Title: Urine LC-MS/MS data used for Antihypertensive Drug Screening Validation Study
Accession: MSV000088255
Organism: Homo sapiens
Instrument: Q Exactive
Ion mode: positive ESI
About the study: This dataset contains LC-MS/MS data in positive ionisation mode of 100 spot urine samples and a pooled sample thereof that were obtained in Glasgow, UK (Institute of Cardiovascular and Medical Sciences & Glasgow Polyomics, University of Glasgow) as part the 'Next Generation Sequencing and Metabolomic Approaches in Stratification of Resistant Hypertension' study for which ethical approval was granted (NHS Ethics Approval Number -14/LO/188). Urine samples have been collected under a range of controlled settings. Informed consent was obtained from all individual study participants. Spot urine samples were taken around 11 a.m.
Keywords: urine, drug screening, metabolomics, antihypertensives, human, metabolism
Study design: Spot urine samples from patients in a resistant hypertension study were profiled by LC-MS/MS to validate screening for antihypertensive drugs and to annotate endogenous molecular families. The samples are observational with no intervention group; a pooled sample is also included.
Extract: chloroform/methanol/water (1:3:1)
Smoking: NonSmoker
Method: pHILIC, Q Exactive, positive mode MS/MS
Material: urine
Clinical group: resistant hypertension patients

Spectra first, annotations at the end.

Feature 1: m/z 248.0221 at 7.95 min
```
• [80.0493]=36 [C5H6N+]
• [81.0336]=4
• [96.0445]=13 [C5H6NO+]
• [97.0522]=9
• [108.0443]=100 [C6H6NO+]
• [125.0467]=9
• [126.0554]=45 [C6H8NO2+]
• [134.0596]=18 [C8H8NO+]
• [168.0659]=99 [C8H10NO3+ (SO3 lost)]
• [248.0240]=18 [precursor]
```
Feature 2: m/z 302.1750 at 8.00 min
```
• [85.0282]=12
• [115.0544]=5 [C9H7+]
• [128.0620]=10 [C10H8+•]
• [141.0706]=8 [C11H9+]
• [158.0724]=6 [C11H10O+•]
• [165.0691]=7 [C13H9+]
• [171.0800]=12 [C12H11O+]
• [199.0758]=22 [C13H11O2+]
• [201.0916]=9 [C13H13O2+]
• [302.1753]=100 [precursor]
```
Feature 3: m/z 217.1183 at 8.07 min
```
• [56.0497]=5
• [70.0655]=100 [C4H8N+]
• [84.0809]=19 [C5H10N+]
• [112.0757]=90 [C6H10NO+]
• [115.0869]=4 [C5H11N2O+]
• [157.0963]=8 [C7H13N2O2+ (C2H4O2 lost)]
• [175.1078]=14 [C7H15N2O3+ (C2H2O lost)]
```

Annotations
1 (248.0221): C8H9NO6S, [M+H]+, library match (level 2). SMILES CC(=O)Nc1ccc(OS(=O)(=O)O)cc1O
2 (302.1750): Tentative: Dihydrocodeine (C18H23NO3, [M+H]+), COc1ccc2c3c1OC1C(O)CCC4C(C2)N(C)CCC341, or a close isomer.
3 (217.1183): C9H16N2O4, seen as [M+H]+. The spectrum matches 2,5-Bis(acetylamino)pentanoic acid, OC(=O)C(CCCNC(C)=O)NC(C)=O (MSI level 2).
